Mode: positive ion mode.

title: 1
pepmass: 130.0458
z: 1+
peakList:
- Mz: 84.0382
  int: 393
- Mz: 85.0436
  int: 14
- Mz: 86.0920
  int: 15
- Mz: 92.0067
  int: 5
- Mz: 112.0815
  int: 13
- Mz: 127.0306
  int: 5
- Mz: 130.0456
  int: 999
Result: The ion is best explained as C6H6F2N+. RT = 0.4 min

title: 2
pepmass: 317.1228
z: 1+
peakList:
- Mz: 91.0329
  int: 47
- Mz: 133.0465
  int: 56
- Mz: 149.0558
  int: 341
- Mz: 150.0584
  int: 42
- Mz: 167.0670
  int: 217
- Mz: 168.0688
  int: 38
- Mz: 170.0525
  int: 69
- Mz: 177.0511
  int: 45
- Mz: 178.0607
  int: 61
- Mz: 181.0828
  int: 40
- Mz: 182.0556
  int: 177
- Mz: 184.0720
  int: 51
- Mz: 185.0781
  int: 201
  ion: "C9H13O4+ (loss of C5H8O4)"
- Mz: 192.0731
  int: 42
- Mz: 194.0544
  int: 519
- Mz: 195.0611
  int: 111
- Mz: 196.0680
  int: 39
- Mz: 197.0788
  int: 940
  ion: "C10H13O4+ (loss of C4H8O4)"
- Mz: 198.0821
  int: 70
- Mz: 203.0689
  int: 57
  ion: "C12H11O3+ (loss of C2H10O5)"
- Mz: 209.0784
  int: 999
  ion: "C11H13O4+ (loss of C3H8O4)"
- Mz: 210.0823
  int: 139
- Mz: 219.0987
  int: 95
  ion: "C13H15O3+ (loss of CH6O5)"
- Mz: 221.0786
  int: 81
  ion: "C12H13O4+ (loss of C2H8O4)"
- Mz: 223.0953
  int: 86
  ion: "C12H15O4+ (loss of C2H6O4)"
- Mz: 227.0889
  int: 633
  ion: "C11H15O5+ (loss of C3H6O3)"
- Mz: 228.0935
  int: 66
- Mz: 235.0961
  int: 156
  ion: "C13H15O4+ (loss of CH6O4)"
- Mz: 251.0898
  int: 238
  ion: "C13H15O5+ (loss of CH6O3)"
- Mz: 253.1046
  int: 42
  ion: "C13H17O5+ (loss of CH2O2 + H2O)"
- Mz: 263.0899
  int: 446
  ion: "C14H15O5+ (loss of 3 H2O)"
- Mz: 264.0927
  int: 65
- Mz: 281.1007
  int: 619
  ion: "C14H17O6+ (loss of 2 H2O)"
- Mz: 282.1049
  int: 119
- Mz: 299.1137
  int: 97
  ion: "C14H19O7+ (loss of H2O)"
- Mz: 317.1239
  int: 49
  ion: "C14H21O8+ (precursor)"
Result: C14H21O8+; most likely C14H20O8 as [M+H]+. No structure assigned. Confidence 0.99. RT = 2.3 min

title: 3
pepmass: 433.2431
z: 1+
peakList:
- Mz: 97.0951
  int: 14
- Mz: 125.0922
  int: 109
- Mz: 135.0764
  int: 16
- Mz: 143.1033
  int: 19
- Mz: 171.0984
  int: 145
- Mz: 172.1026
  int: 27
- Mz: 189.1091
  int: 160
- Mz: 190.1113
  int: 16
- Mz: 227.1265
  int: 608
  ion: "C12H19O4+"
- Mz: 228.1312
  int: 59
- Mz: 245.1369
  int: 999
  ion: "C12H21O5+ (loss of C9H16O4)"
- Mz: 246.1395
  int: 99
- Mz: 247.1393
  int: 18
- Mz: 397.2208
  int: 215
  ion: "C21H33O7+ (loss of 2 H2O)"
- Mz: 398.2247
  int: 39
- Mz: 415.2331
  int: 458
  ion: "C21H35O8+ (loss of H2O)"
- Mz: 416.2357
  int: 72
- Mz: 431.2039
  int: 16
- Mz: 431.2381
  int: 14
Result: Best ion formula, uncertain: C21H37O9+. RT = 3.4 min

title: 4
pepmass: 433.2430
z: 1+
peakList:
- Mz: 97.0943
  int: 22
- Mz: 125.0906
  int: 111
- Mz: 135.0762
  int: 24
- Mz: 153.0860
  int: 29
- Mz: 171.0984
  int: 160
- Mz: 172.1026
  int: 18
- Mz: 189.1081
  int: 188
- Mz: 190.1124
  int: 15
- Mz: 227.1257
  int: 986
  ion: "C12H19O4+"
- Mz: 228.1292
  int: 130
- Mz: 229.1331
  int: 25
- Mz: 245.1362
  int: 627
  ion: "C12H21O5+ (loss of C9H16O4)"
- Mz: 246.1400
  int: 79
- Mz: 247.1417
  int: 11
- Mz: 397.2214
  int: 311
  ion: "C21H33O7+ (loss of 2 H2O)"
- Mz: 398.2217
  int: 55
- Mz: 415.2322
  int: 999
  ion: "C21H35O8+ (loss of H2O)"
- Mz: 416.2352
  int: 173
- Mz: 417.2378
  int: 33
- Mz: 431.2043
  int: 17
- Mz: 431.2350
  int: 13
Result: Best ion formula, uncertain: C21H37O9+. RT = 3.5 min

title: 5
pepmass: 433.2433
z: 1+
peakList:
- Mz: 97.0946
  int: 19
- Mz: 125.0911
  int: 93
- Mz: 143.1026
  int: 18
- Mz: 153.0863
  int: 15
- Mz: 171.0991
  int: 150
  ion: "C9H15O3+"
- Mz: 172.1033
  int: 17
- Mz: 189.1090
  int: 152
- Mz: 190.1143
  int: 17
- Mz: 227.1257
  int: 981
  ion: "C12H19O4+"
- Mz: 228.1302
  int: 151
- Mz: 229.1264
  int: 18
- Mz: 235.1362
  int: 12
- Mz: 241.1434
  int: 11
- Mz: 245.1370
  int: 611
  ion: "C12H21O5+ (loss of C9H16O4)"
- Mz: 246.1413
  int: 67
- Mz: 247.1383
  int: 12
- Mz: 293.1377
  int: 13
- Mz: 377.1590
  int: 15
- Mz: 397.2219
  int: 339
  ion: "C21H33O7+ (loss of 2 H2O)"
- Mz: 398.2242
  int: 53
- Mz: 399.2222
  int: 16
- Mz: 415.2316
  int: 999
  ion: "C21H35O8+ (loss of H2O)"
- Mz: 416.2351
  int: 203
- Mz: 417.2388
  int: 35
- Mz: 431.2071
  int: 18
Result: Best ion formula, uncertain: C21H37O9+. RT = 3.5 min

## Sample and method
Sample origin: Homo sapiens
Instrument: maXis
Clinical group: healthy
Material: skin
Project: DrugMetabolism
